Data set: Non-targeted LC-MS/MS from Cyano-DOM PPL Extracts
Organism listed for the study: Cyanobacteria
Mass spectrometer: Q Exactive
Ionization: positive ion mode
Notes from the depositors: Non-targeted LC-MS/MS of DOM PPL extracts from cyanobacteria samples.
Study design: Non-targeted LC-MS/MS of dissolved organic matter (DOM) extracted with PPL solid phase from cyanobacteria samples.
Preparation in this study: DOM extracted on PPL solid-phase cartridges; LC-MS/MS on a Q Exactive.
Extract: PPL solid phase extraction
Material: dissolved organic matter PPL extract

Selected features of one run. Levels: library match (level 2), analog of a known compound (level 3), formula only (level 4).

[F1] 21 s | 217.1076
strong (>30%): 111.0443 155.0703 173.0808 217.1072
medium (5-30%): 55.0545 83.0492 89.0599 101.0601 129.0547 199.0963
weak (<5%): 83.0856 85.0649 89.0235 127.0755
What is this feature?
Peaks explained: 173.0808 C8H13O4+, 155.0703 C8H11O3+. The ion is C10H17O5+. (p = 0.99)

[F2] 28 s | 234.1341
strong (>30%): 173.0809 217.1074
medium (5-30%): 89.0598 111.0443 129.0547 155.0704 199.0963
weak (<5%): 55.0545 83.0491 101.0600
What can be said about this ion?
Main product ions: 217.1074 C10H17O5+, 173.0809 C8H13O4+, 155.0704 C8H11O3+, 129.0547 C6H9O3+, 111.0443 C6H7O2+, 89.0598 C4H9O2+. The ion is C10H20NO5+. (p = 1.00)

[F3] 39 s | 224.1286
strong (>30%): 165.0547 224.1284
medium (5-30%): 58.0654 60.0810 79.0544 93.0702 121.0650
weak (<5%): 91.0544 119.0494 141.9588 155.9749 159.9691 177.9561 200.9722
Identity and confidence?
Main product ions: 165.0547 C9H9O3+, 121.0650 C8H9O+, 93.0702 C7H9+, 58.0654 C3H8N+. The ion is C12H18NO3+. (p = 1.00).
Ranked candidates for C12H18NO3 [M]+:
  0.10 tyrosine betaine, C[N+](C)(C)C(Cc1ccc(O)cc1)C(=O)O
  0.05 C[N+](C)(C)CC(OC(=O)O)c1ccccc1 (in silico)
  0.85 something else

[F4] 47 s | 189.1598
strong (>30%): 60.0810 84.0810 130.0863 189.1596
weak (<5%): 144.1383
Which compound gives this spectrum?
Main product ions: 130.0863 C6H12NO2+, 84.0810 C5H10N+. The ion is C9H21N2O2+. (p = 1.00)

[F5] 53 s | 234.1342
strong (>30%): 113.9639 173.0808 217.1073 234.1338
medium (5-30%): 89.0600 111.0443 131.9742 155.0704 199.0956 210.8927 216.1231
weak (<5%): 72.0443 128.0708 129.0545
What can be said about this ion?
Fragments: 217.1073 C10H17O5+, 216.1231 C10H18NO4+, 173.0808 C8H13O4+, 155.0704 C8H11O3+, 111.0443 C6H7O2+, 89.0600 C4H9O2+. The ion is C10H20NO5+. (p = 0.98)

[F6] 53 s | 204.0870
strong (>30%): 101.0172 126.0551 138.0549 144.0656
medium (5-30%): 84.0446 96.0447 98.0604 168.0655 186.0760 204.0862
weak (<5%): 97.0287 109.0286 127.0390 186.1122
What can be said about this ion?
Fragments: 144.0656 C6H10NO3+, 138.0549 C7H8NO2+, 126.0551 C6H8NO2+. The ion is C8H14NO5+. Likely class: Organooxygen compounds. (p = 1.00)

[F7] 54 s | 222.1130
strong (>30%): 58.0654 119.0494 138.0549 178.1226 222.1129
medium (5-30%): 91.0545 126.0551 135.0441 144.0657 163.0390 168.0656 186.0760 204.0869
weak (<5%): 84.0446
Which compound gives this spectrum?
Main product ions: 178.1226 C11H16NO+, 168.0656 C8H10NO3+, 138.0549 C7H8NO2+, 126.0551 C6H8NO2+, 119.0494 C8H7O+, 58.0654 C3H8N+. The ion is C12H16NO3+. (p = 1.00)

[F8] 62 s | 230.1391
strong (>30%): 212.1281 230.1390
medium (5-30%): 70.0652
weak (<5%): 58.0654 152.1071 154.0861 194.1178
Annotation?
Fragments: 212.1281 C11H18NO3+, 70.0652 C4H8N+. Likely formula C11H19NO4 ([M+H]+, ion C11H20NO4+). (p = 0.89)

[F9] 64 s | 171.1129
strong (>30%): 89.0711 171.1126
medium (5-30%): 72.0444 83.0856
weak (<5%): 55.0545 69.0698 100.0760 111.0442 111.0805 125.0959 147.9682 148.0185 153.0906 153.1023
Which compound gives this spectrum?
Assigned ions: 89.0711 C3H9N2O+, 72.0444 C3H6NO+. The ion is C8H15N2O2+. (p = 0.99)

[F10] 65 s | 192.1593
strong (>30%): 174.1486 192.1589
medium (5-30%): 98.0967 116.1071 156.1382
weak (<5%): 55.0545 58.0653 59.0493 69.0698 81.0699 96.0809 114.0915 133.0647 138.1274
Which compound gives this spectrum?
Assigned ions: 174.1486 C9H20NO2+, 156.1382 C9H18NO+, 98.0967 C6H12N+. Putatively Triisopropanolamine (C9H21NO3, [M+H]+): CC(O)CN(CC(C)O)CC(C)O Isomers are not excluded.

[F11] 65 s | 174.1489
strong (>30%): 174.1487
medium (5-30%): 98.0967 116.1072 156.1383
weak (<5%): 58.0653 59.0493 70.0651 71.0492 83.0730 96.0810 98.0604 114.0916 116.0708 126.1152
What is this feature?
The ion is C9H20NO2+. (p = 1.00)

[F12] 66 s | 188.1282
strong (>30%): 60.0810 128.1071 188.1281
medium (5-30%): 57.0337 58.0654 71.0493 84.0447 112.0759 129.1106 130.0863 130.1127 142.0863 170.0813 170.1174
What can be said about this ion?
Fragment formulas: 170.1174 C9H16NO2+, 128.1071 C7H14NO+, 60.0810 C3H10N+, 58.0654 C3H8N+. Ion formula probably C9H18NO3+. (p = 0.65)

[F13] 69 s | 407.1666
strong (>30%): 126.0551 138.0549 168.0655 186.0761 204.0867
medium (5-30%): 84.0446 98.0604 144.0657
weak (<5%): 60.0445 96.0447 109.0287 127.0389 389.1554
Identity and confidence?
Peaks explained: 204.0867 C8H14NO5+, 138.0549 C7H8NO2+. The ion is C16H27N2O10+. Likely class: Organooxygen compounds. (p = 1.00)

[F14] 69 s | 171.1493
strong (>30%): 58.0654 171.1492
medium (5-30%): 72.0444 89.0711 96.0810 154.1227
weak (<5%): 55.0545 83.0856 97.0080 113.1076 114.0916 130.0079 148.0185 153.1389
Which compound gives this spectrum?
Fragments: 154.1227 C9H16NO+, 89.0711 C3H9N2O+, 72.0444 C3H6NO+, 58.0654 C3H8N+. Likely formula C9H18N2O ([M+H]+, ion C9H19N2O+). (p = 0.86).
Ranked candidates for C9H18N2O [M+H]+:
  0.10 CC1(C)CC(=NO)CC(C)(C)N1
  0.90 something else

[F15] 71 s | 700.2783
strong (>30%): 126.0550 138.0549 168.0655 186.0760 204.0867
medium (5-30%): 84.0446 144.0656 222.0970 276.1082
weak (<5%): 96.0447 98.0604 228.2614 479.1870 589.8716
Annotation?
Fragments: 204.0867 C8H14NO5+, 168.0655 C8H10NO3+, 138.0549 C7H8NO2+. Likely formula C27H45N3O18 ([M+H]+, ion C27H46N3O18+). (p = 0.99).
Ranked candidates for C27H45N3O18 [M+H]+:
  0.47 CC(=O)NC1C(O)OC(CO)C(OC2OC(CO)C(OC3OC(CO)C(O)C(O)C3NC(C)=O)C(OC(C)C(=O)O)C2NC(C)=O)C1O
  0.53 something else

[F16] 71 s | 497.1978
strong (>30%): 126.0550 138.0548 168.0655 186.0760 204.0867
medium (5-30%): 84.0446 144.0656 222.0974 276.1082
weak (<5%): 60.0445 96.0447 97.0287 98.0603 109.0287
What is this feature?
Diagnostic: 204.0867 HexNAc oxonium. Putatively (NAG)(NAM)-None (C19H32N2O13, [M+H]+): O(C(C)C(=O)O)C1C(NC(C)=O)C(O)OC(CO)C1OC1OC(CO)C(O)C(O)C1NC(C)=O

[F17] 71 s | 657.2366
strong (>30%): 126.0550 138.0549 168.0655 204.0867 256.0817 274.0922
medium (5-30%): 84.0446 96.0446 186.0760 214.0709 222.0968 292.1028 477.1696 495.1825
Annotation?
Fragment formulas: 274.0922 C11H16NO7+, 256.0817 C11H14NO6+, 168.0655 C8H10NO3+, 126.0550 C6H8NO2+. The ion is C25H41N2O18+. Likely class: Organooxygen compounds. (p = 1.00)

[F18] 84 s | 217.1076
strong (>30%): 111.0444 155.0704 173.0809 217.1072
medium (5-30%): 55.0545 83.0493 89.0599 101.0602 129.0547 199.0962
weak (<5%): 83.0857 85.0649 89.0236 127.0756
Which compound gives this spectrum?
Peaks explained: 173.0809 C8H13O4+, 155.0704 C8H11O3+, 129.0547 C6H9O3+, 111.0444 C6H7O2+, 101.0602 C5H9O2+, 89.0599 C4H9O2+. The ion is C10H17O5+. (p = 0.99)

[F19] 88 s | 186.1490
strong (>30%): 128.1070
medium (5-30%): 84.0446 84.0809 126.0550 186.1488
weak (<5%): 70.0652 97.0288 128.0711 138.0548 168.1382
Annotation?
Fragments: 128.1070 C7H14NO+, 84.0809 C5H10N+. Ion formula probably C10H20NO2+. (p = 0.85)

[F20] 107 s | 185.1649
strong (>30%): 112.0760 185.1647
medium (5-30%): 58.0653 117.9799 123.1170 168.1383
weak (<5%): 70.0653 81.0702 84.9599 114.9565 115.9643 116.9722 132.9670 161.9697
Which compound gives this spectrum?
Peaks explained: 168.1383 C10H18NO+, 123.1170 C9H15+, 112.0760 C6H10NO+, 58.0653 C3H8N+. The ion is C10H21N2O+. (p = 0.96)

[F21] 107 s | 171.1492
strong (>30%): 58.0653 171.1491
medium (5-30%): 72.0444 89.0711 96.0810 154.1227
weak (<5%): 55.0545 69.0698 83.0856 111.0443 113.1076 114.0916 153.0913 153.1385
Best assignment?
Likely formula C9H18N2O ([M+H]+, ion C9H19N2O+). (p = 0.86).
Ranked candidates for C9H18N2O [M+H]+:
  0.10 CC1(C)CC(=NO)CC(C)(C)N1
  0.90 something else

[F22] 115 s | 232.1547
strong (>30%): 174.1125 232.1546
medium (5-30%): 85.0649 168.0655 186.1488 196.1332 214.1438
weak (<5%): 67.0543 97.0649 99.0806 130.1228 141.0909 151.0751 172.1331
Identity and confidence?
Fragments: 214.1438 C11H20NO3+, 196.1332 C11H18NO2+, 186.1488 C10H20NO2+, 174.1125 C8H16NO3+, 130.1228 C7H16NO+, 85.0649 C5H9O+. The ion is C11H22NO4+. (p = 0.99)

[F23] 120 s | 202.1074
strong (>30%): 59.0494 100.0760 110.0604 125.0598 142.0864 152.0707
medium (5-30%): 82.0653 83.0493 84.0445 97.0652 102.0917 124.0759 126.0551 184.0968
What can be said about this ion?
Main product ions: 152.0707 C8H10NO2+, 142.0864 C7H12NO2+, 125.0598 C7H9O2+, 110.0604 C6H8NO+, 100.0760 C5H10NO+, 59.0494 C3H7O+. The ion is C9H16NO4+. (p = 0.93)

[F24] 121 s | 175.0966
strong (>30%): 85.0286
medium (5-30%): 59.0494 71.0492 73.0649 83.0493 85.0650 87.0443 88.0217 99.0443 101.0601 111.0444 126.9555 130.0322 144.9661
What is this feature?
Assigned ions: 101.0601 C5H9O2+, 99.0443 C5H7O2+, 85.0286 C4H5O2+, 83.0493 C5H7O+, 71.0492 C4H7O+, 59.0494 C3H7O+. The ion is C8H15O4+. (p = 1.00)

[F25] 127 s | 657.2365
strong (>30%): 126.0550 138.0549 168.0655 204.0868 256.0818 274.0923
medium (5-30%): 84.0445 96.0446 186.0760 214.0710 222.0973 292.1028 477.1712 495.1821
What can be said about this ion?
Assigned ions: 274.0923 C11H16NO7+, 256.0818 C11H14NO6+, 168.0655 C8H10NO3+, 126.0550 C6H8NO2+. The ion is C25H41N2O18+. Likely class: Organooxygen compounds. (p = 1.00)

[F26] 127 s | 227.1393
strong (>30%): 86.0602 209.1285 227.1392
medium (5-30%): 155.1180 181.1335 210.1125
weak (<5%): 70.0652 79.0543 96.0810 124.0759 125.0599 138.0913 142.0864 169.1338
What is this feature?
Main product ions: 210.1125 C11H16NO3+, 209.1285 C11H17N2O2+, 181.1335 C10H17N2O+, 155.1180 C8H15N2O+, 124.0759 C7H10NO+, 86.0602 C4H8NO+. The ion is C11H19N2O3+. (p = 0.99)

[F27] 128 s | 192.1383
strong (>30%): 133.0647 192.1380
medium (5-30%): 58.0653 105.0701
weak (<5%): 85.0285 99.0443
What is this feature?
Assigned ions: 133.0647 C9H9O+, 105.0701 C8H9+, 58.0653 C3H8N+. The ion is C12H18NO+. (p = 0.91).
Ranked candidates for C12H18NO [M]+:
  0.30 (4-acetylphenyl)methyl-trimethylazanium, CC(=O)c1ccc(C[N+](C)(C)C)cc1
  0.70 something else

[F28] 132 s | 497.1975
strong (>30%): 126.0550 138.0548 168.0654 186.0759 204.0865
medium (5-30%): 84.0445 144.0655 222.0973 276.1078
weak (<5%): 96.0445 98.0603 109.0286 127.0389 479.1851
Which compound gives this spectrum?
C19H32N2O13, seen as [M+H]+. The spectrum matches (NAG)(NAM)-None, CC(=O)NC1C(OC2C(CO)OC(O)C(NC(C)=O)C2OC(C)C(=O)O)OC(CO)C(O)C1O (MSI level 2). Compound class: Organic oxygen compounds / Organooxygen compounds.

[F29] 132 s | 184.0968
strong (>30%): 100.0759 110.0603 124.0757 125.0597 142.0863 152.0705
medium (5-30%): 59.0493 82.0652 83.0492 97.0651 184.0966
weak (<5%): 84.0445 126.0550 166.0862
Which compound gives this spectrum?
Fragments: 142.0863 C7H12NO2+, 125.0597 C7H9O2+, 110.0603 C6H8NO+. The ion is C9H14NO3+. (p = 0.99)

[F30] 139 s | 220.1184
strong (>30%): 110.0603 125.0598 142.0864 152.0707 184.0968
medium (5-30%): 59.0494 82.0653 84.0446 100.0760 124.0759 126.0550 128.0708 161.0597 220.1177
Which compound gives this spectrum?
Fragments: 152.0707 C8H10NO2+, 142.0864 C7H12NO2+. Likely formula C9H17NO5 ([M+H]+, ion C9H18NO5+). Likely class: Organooxygen compounds. (p = 1.00).
Ranked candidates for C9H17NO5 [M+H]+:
  0.25 N-(2,4-dihydroxy-5-methoxy-6-methyloxan-3-yl)acetamide, COC1C(C)OC(O)C(NC(C)=O)C1O
  0.08 COC1C(O)OC(C)C(NC(C)=O)C1O
  0.67 something else

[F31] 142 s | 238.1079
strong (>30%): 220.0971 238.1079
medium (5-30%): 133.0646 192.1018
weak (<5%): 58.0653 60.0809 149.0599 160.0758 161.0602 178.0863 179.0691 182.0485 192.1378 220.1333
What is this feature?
Fragments: 220.0971 C12H14NO3+, 192.1018 C11H14NO2+, 178.0863 C10H12NO2+, 133.0646 C9H9O+. Likely formula C12H15NO4 ([M+H]+, ion C12H16NO4+). (p = 0.83)

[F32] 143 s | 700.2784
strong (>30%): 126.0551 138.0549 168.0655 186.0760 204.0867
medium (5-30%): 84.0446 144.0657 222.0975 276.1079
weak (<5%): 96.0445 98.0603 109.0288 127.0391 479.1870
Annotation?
Peaks explained: 204.0867 C8H14NO5+, 186.0760 C8H12NO4+, 168.0655 C8H10NO3+, 144.0657 C6H10NO3+, 138.0549 C7H8NO2+, 126.0551 C6H8NO2+. Likely formula C27H45N3O18 ([M+H]+, ion C27H46N3O18+). Likely class: Organooxygen compounds. (p = 0.99).
Ranked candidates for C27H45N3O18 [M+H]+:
  0.47 CC(=O)NC1C(O)OC(CO)C(OC2OC(CO)C(OC3OC(CO)C(O)C(O)C3NC(C)=O)C(OC(C)C(=O)O)C2NC(C)=O)C1O
  0.53 something else

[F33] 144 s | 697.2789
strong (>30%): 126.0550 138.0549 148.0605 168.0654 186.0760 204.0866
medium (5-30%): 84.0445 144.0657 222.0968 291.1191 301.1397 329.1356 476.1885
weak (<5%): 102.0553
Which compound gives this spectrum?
Main product ions: 204.0866 C8H14NO5+, 138.0549 C7H8NO2+. Likely formula C27H44N4O17 ([M+H]+, ion C27H45N4O17+). (p = 0.92).
Ranked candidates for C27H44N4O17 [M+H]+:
  0.36 (NAG)(NAM)-Ae, CC(=O)NC1C(OC2C(CO)OC(O)C(NC(C)=O)C2OC(C)C(=O)NC(C)C(=O)NC(CCC(=O)O)C(=O)O)OC(CO)C(O)C1O
  0.64 something else
